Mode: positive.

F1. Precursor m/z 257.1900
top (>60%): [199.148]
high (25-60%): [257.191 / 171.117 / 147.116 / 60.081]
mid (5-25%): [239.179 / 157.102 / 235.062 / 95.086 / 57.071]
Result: Ion formula C18H25O+; adduct and structure open. Estimated probability 0.98. Retention time: 9.7 min.
Chance of each structure: CC(=O)C=CC=C(C)C=CC1=C(C)C=CCC1(C)C as [M+H]+ (in silico), p=0.07; CC(=O)C=CC1c2c(C)c(C)cc(C)c2CC1(C)C as [M+H]+, p=0.04; Apo-13-zeaxanthinone, CC(=O)C=CC=C(C)C=CC1=C(C)CC(O)CC1(C)C as [M+H-H2O]+, p=0.04; none of these, p=0.85
Annotated peaks: m/z 57.071 C4H9+; m/z 95.086 C7H11+; m/z 147.116 C11H15+; m/z 157.102 C12H13+; m/z 171.117 C13H15+ (loss of C5H10O); m/z 199.148 C15H19+ (loss of C3H6O); m/z 239.179 C18H23+ (loss of H2O); m/z 257.191 C18H25O+ (precursor)

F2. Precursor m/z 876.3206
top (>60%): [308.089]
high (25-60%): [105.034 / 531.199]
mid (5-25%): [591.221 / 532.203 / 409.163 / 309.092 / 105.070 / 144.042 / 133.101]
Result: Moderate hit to Paclitaxel, c1ccc(C(=O)OC2C3C4(OC(C)=O)COC4CC(O)C3(C)C(=O)C(OC(C)=O)C3=C(C)C(OC(=O)C(O)C(N=C(O)c4ccccc4)c4ccccc4)CC2(O)C3(C)C)cc1; C47H51NO14 as [M+Na]+. The formula is firmer than the structure. Could also be Taxol (CC(=O)OC1=C2C(C)C(OC(=O)C(O)C(NC(=O)c3ccccc3)c3ccccc3)CC(O)(C(OC(=O)c3ccccc3)C3C4(OC(C)=O)COC4CC(O)C3(C)C1=O)C2(C)C). Retention time: 9.7 min.
Annotated peaks: m/z 105.034 C7H5O+; m/z 105.070 C8H9+; m/z 133.101 C10H13+; m/z 308.089 C16H15NNaO4+; m/z 409.163 C22H26NaO6+; m/z 531.199 C29H32NaO8+; m/z 591.221 C31H36NaO10+

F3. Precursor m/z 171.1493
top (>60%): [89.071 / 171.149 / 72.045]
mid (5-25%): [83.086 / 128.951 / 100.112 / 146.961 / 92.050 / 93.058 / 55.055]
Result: C9H19N2O+; most likely C9H18N2O as [M+H]+. No structure assigned. Estimated probability 0.95. Retention time: 10.1 min.
Chance of each structure for C9H18N2O [M+H]+: 3-Cyclohexyl-1,1-dimethylurea, CN(C)C(=O)NC1CCCCC1, p=0.28; none of these, p=0.72
Annotated peaks: m/z 55.055 C4H7+; m/z 72.045 C3H6NO+ (loss of C6H13N); m/z 83.086 C6H11+ (loss of C3H8N2O); m/z 89.071 C3H9N2O+ (loss of C6H10); m/z 92.050 C6H6N+ (loss of C3H13NO); m/z 100.112 C6H14N+ (loss of C3H5NO); m/z 171.149 C9H19N2O+ (precursor)

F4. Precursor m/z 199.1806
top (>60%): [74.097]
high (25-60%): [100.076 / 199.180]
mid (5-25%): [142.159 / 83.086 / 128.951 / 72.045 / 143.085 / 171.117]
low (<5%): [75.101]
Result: C11H23N2O+; most likely C11H22N2O as [M+H]+. No structure assigned. Class: Organic carbonic acids and derivatives. Estimated probability 0.95. Retention time: 10.1 min.
Chance of each structure for C11H22N2O [M+H]+: 3-cyclohexyl-1,1-diethylurea, CCN(CC)C(=O)NC1CCCCC1, p=0.45; none of these, p=0.55
Annotated peaks: m/z 72.045 C3H6NO+; m/z 74.097 C4H12N+; m/z 83.086 C6H11+; m/z 100.076 C5H10NO+ (loss of C6H13N); m/z 142.159 C9H20N+ (loss of C2H3NO); m/z 199.180 C11H23N2O+ (precursor)

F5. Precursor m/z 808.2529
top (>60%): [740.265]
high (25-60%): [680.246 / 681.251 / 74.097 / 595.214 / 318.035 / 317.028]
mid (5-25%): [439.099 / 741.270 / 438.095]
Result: Not annotated. Retention time: 10.0 min.

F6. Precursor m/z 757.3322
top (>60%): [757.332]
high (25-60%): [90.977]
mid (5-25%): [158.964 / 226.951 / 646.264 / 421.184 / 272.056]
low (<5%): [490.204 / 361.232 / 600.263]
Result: No confident match or formula. Retention time: 9.6 min.

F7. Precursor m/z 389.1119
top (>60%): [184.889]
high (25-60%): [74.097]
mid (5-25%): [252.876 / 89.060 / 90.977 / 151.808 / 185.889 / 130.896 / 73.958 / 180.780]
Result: No annotation. Retention time: 10.2 min.

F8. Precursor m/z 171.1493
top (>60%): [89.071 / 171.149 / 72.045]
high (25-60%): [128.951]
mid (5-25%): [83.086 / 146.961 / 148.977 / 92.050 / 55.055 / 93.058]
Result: C9H19N2O+; most likely C9H18N2O as [M+H]+. No structure assigned. Estimated probability 0.93. Retention time: 9.9 min.
Chance of each structure for C9H18N2O [M+H]+: 3-Cyclohexyl-1,1-dimethylurea, CN(C)C(=O)NC1CCCCC1, p=0.28; none of these, p=0.72
Annotated peaks: m/z 55.055 C4H7+; m/z 72.045 C3H6NO+ (loss of C6H13N); m/z 83.086 C6H11+ (loss of C3H8N2O); m/z 89.071 C3H9N2O+ (loss of C6H10); m/z 92.050 C6H6N+ (loss of C3H13NO); m/z 171.149 C9H19N2O+ (precursor)

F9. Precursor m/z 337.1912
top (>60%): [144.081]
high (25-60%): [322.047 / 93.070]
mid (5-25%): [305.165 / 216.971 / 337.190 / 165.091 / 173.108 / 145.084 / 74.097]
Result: Ion formula C21H25N2O2+; adduct and structure open. Class: Ibogan-type alkaloids. Estimated probability 1.00. Retention time: 9.9 min.
Annotated peaks: m/z 74.097 C4H12N+; m/z 93.070 C7H9+; m/z 144.081 C10H10N+; m/z 165.091 C10H13O2+; m/z 173.108 C11H13N2+; m/z 305.165 C20H21N2O+ (loss of CH4O); m/z 337.190 C21H25N2O2+ (precursor)

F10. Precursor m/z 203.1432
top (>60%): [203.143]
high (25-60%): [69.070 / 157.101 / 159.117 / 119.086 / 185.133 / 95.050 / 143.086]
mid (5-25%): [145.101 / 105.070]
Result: Ion formula C14H19O+; adduct and structure open. Estimated probability 1.00. Retention time: 9.7 min.
Annotated peaks: m/z 69.070 C5H9+; m/z 95.050 C6H7O+; m/z 105.070 C8H9+ (loss of C6H10O); m/z 119.086 C9H11+ (loss of C5H8O); m/z 143.086 C11H11+ (loss of C3H8O); m/z 145.101 C11H13+ (loss of C3H6O); m/z 157.101 C12H13+ (loss of C2H6O); m/z 159.117 C12H15+ (loss of C2H4O); m/z 185.133 C14H17+ (loss of H2O); m/z 203.143 C14H19O+ (precursor)

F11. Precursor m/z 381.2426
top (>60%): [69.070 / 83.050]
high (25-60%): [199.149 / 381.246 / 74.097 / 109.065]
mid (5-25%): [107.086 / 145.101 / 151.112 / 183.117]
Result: Ion formula C25H33O3+; adduct and structure open. Estimated probability 1.00. Retention time: 9.7 min.
Annotated peaks: m/z 69.070 C5H9+; m/z 83.050 C5H7O+; m/z 107.086 C8H11+; m/z 109.065 C7H9O+; m/z 145.101 C11H13+; m/z 151.112 C10H15O+; m/z 183.117 C14H15+; m/z 199.149 C15H19+; m/z 381.246 C25H33O3+ (precursor)

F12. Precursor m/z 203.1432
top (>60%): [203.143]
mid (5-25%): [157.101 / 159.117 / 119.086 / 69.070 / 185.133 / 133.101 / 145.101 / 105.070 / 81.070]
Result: Ion formula C14H19O+; adduct and structure open. Estimated probability 1.00. Retention time: 9.8 min.
Annotated peaks: m/z 69.070 C5H9+; m/z 81.070 C6H9+; m/z 105.070 C8H9+ (loss of C6H10O); m/z 119.086 C9H11+ (loss of C5H8O); m/z 133.101 C10H13+ (loss of C4H6O); m/z 145.101 C11H13+ (loss of C3H6O); m/z 157.101 C12H13+ (loss of C2H6O); m/z 159.117 C12H15+ (loss of C2H4O); m/z 185.133 C14H17+ (loss of H2O); m/z 203.143 C14H19O+ (precursor)

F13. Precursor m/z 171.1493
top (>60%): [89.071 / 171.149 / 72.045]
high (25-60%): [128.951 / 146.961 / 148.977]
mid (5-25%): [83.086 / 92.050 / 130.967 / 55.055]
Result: C9H19N2O+; most likely C9H18N2O as [M+H]+. No structure assigned. Estimated probability 0.96. Retention time: 9.8 min.
Annotated peaks: m/z 55.055 C4H7+; m/z 72.045 C3H6NO+ (loss of C6H13N); m/z 83.086 C6H11+ (loss of C3H8N2O); m/z 89.071 C3H9N2O+ (loss of C6H10); m/z 92.050 C6H6N+ (loss of C3H13NO); m/z 171.149 C9H19N2O+ (precursor)

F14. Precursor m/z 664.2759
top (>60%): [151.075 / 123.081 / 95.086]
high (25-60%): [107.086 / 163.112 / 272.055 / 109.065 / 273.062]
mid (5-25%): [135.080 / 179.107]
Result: Ion formula C36H42NO11+; adduct and structure open. Estimated probability 0.93. Retention time: 9.9 min.
Annotated peaks: m/z 95.086 C7H11+; m/z 107.086 C8H11+; m/z 109.065 C7H9O+; m/z 123.081 C8H11O+; m/z 135.080 C9H11O+; m/z 151.075 C9H11O2+; m/z 163.112 C11H15O+; m/z 179.107 C11H15O2+; m/z 272.055 C14H10NO5+

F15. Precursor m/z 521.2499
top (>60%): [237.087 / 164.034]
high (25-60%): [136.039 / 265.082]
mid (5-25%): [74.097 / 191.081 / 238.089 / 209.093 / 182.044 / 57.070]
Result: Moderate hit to Antimycin A3, CCCCC1C(=O)OC(C)C(NC(=O)c2cccc(NC=O)c2O)C(=O)OC(C)C1OC(=O)CC(C)C; C26H36N2O9 as [M+H]+. The formula is firmer than the structure. (Benzenoids > Benzene and substituted derivatives). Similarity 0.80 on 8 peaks. Retention time: 10.2 min.
Annotated peaks: m/z 57.070 C4H9+; m/z 136.039 C7H6NO2+; m/z 164.034 C8H6NO3+; m/z 191.081 C10H11N2O2+; m/z 209.093 C10H13N2O3+; m/z 237.087 C11H13N2O4+; m/z 265.082 C12H13N2O5+

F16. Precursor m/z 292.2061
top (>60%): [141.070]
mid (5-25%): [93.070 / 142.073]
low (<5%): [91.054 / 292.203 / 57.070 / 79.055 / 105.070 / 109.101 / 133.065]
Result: Ion formula C21H26N+; adduct and structure open. Class: Naphthalenes. Estimated probability 0.99. Retention time: 9.9 min.
Annotated peaks: m/z 93.070 C7H9+; m/z 141.070 C11H9+; m/z 292.203 C21H26N+ (precursor)

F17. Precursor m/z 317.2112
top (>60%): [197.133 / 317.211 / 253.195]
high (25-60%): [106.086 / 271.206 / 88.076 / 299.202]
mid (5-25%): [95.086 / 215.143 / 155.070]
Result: C20H29O3+; most likely C20H28O3 as [M+H]+. No structure assigned. Estimated probability 1.00. Retention time: 10.0 min.
Chance of each structure for C20H28O3 [M+H]+: CC(C)(O)c1ccc2c(c1)CCC1C(C)(C(=O)O)CCCC21C, p=0.30; CC(C)c1ccc2c(c1)C(O)CC1C(C)(C(=O)O)CCCC21C, p=0.16; C=CC1(C)CCC2=C(CCC3C(C)(C(=O)O)CCCC23C)C1=O, p=0.07; 7-oxo-13-epi-pimara-8,15-dien-18-oic acid, C=CC1(C)CCC2=C(C1)C(=O)CC1C(C)(C(=O)O)CCCC21C, p=0.05; Majusanic acid E, CC(CO)c1ccc2c(c1)CCC1C(C)(C(=O)O)CCCC21C, p=0.04; none of these, p=0.38
Annotated peaks: m/z 95.086 C7H11+; m/z 155.070 C8H11O3+; m/z 197.133 C15H17+; m/z 215.143 C15H19O+; m/z 253.195 C19H25+ (loss of CH2O2 + H2O); m/z 271.206 C19H27O+ (loss of CH2O2); m/z 299.202 C20H27O2+ (loss of H2O); m/z 317.211 C20H29O3+ (precursor)

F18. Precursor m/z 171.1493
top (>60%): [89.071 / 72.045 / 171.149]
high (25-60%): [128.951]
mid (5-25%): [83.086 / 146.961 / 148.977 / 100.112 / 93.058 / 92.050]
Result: C9H19N2O+; most likely C9H18N2O as [M+H]+. No structure assigned. Estimated probability 0.94. Retention time: 10.0 min.
Chance of each structure for C9H18N2O [M+H]+: 3-Cyclohexyl-1,1-dimethylurea, CN(C)C(=O)NC1CCCCC1, p=0.28; none of these, p=0.72
Annotated peaks: m/z 72.045 C3H6NO+ (loss of C6H13N); m/z 83.086 C6H11+ (loss of C3H8N2O); m/z 89.071 C3H9N2O+ (loss of C6H10); m/z 92.050 C6H6N+ (loss of C3H13NO); m/z 100.112 C6H14N+ (loss of C3H5NO); m/z 171.149 C9H19N2O+ (precursor)

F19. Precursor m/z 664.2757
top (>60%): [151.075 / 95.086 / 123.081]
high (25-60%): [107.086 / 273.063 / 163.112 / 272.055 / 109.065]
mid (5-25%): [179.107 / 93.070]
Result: Ion formula C36H42NO11+; adduct and structure open. Estimated probability 0.93. Retention time: 9.8 min.
Annotated peaks: m/z 93.070 C7H9+; m/z 95.086 C7H11+; m/z 107.086 C8H11+; m/z 109.065 C7H9O+; m/z 123.081 C8H11O+; m/z 151.075 C9H11O2+; m/z 163.112 C11H15O+; m/z 179.107 C11H15O2+; m/z 272.055 C14H10NO5+; m/z 273.063 C14H11NO5+•

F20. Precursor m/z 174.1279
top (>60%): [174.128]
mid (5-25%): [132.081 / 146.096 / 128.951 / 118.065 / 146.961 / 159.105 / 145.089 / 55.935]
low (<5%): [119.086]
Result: C12H16N+; most likely C12H15N as [M+H]+. No structure assigned. Estimated probability 0.90. Retention time: 10.1 min.
Annotated peaks: m/z 118.065 C8H8N+ (loss of C4H8); m/z 119.086 C9H11+ (loss of C3H5N); m/z 132.081 C9H10N+ (loss of C3H6); m/z 145.089 C10H11N+•; m/z 146.096 C10H12N+ (loss of C2H4); m/z 159.105 C11H13N+•; m/z 174.128 C12H16N+ (precursor)

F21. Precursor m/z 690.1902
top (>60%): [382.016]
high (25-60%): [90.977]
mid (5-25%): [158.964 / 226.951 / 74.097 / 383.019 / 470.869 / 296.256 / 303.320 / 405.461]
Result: No confident match or formula. Retention time: 9.7 min.

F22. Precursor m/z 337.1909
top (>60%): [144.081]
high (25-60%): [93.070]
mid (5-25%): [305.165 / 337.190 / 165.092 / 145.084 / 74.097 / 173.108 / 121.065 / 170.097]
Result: C21H24N2O2, [M+H]+: Catharanthine or an isomer (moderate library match). CCC1=CC2CN3CCc4c([nH]c5ccccc45)C(C(=O)OC)(C2)C13. Class: Alkaloids and derivatives > Ibogan-type alkaloids. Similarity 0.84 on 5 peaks. Retention time: 9.5 min.
Annotated peaks: m/z 93.070 C7H9+; m/z 144.081 C10H10N+; m/z 165.092 C10H13O2+; m/z 173.108 C11H13N2+; m/z 337.190 C21H25N2O2+ (precursor)

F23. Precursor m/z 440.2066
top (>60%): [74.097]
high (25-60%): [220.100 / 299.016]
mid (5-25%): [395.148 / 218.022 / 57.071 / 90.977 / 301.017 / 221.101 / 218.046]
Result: Unknown. Retention time: 9.7 min.

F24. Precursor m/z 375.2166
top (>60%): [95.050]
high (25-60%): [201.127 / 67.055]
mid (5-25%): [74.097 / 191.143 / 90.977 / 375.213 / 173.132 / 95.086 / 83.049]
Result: Ion formula C22H31O5+; adduct and structure open. Estimated probability 1.00. Retention time: 9.6 min.
Annotated peaks: m/z 67.055 C5H7+; m/z 83.049 C5H7O+; m/z 95.050 C6H7O+; m/z 95.086 C7H11+; m/z 173.132 C13H17+; m/z 191.143 C13H19O+; m/z 201.127 C14H17O+; m/z 375.213 C22H31O5+ (precursor)

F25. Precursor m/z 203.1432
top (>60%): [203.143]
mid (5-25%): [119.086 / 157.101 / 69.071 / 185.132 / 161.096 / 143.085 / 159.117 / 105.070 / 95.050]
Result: Ion formula C14H19O+; adduct and structure open. Estimated probability 1.00. Retention time: 9.9 min.
Annotated peaks: m/z 69.071 C5H9+; m/z 95.050 C6H7O+; m/z 105.070 C8H9+ (loss of C6H10O); m/z 119.086 C9H11+ (loss of C5H8O); m/z 157.101 C12H13+ (loss of C2H6O); m/z 159.117 C12H15+ (loss of C2H4O); m/z 161.096 C11H13O+ (loss of C3H6); m/z 203.143 C14H19O+ (precursor)

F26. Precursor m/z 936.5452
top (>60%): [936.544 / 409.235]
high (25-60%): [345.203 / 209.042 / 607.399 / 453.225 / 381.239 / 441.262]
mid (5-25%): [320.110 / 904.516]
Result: Ion formula C51H79NNaO13+; adduct and structure open. Estimated probability 1.00. Retention time: 10.2 min.
Annotated peaks: m/z 209.042 C8H10NaO5+; m/z 320.110 C14H19NNaO6+; m/z 345.203 C19H30NaO4+; m/z 409.235 C24H34NaO4+; m/z 441.262 C25H38NaO5+; m/z 453.225 C25H34NaO6+; m/z 936.544 C51H79NNaO13+ (precursor)

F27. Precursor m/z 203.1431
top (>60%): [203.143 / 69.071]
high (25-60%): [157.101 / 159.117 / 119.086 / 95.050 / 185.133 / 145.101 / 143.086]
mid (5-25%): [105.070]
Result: Ion formula C14H19O+; adduct and structure open. Estimated probability 1.00. Retention time: 9.6 min.
Annotated peaks: m/z 69.071 C5H9+; m/z 95.050 C6H7O+; m/z 105.070 C8H9+ (loss of C6H10O); m/z 119.086 C9H11+ (loss of C5H8O); m/z 143.086 C11H11+ (loss of C3H8O); m/z 145.101 C11H13+ (loss of C3H6O); m/z 157.101 C12H13+ (loss of C2H6O); m/z 159.117 C12H15+ (loss of C2H4O); m/z 185.133 C14H17+ (loss of H2O); m/z 203.143 C14H19O+ (precursor)

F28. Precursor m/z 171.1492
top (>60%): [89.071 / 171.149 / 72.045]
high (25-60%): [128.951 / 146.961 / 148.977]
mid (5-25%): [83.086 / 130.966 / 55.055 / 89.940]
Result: C9H19N2O+; most likely C9H18N2O as [M+H]+. No structure assigned. Estimated probability 0.96. Retention time: 9.7 min.
Annotated peaks: m/z 55.055 C4H7+; m/z 72.045 C3H6NO+ (loss of C6H13N); m/z 83.086 C6H11+ (loss of C3H8N2O); m/z 89.071 C3H9N2O+ (loss of C6H10); m/z 171.149 C9H19N2O+ (precursor)

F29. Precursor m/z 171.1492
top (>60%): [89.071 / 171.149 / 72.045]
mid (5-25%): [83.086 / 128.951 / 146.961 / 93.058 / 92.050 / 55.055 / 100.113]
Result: C9H19N2O+; most likely C9H18N2O as [M+H]+. No structure assigned. Estimated probability 0.95. Retention time: 10.1 min.
Chance of each structure for C9H18N2O [M+H]+: 3-Cyclohexyl-1,1-dimethylurea, CN(C)C(=O)NC1CCCCC1, p=0.28; none of these, p=0.72
Annotated peaks: m/z 55.055 C4H7+; m/z 72.045 C3H6NO+ (loss of C6H13N); m/z 83.086 C6H11+ (loss of C3H8N2O); m/z 89.071 C3H9N2O+ (loss of C6H10); m/z 92.050 C6H6N+ (loss of C3H13NO); m/z 100.113 C6H14N+ (loss of C3H5NO); m/z 171.149 C9H19N2O+ (precursor)

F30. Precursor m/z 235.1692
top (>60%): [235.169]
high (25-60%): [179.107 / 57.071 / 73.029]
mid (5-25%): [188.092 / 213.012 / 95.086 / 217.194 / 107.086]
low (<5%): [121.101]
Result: C15H23O2+; most likely C15H22O2 as [M+H]+. No structure assigned. Estimated probability 0.94. Retention time: 10.1 min.
Chance of each structure for C15H22O2 [M+H]+: 3,5-Di-tert-butylsalicylaldehyde, CC(C)(C)c1cc(C=O)c(O)c(C(C)(C)C)c1, p=0.12; 3,5-Ditert-butyl-4-hydroxybenzaldehyde, CC(C)(C)c1cc(C=O)cc(C(C)(C)C)c1O, p=0.12; 3,5-Di-tert-butylbenzoic acid, CC(C)(C)c1cc(C(=O)O)cc(C(C)(C)C)c1, p=0.06; none of these, p=0.70
Annotated peaks: m/z 57.071 C4H9+; m/z 73.029 C3H5O2+; m/z 95.086 C7H11+; m/z 107.086 C8H11+; m/z 121.101 C9H13+; m/z 179.107 C11H15O2+ (loss of C4H8); m/z 235.169 C15H23O2+ (precursor)

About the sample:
Instrument: Q Exactive HF
Preparation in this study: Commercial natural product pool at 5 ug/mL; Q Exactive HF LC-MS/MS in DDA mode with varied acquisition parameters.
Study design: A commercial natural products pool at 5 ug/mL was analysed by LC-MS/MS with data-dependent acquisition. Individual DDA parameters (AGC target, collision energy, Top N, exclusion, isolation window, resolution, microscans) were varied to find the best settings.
Sample: dose: 5 ug/mL; method: DDA, isolation window setting 3; material: commercial natural products pool
Project: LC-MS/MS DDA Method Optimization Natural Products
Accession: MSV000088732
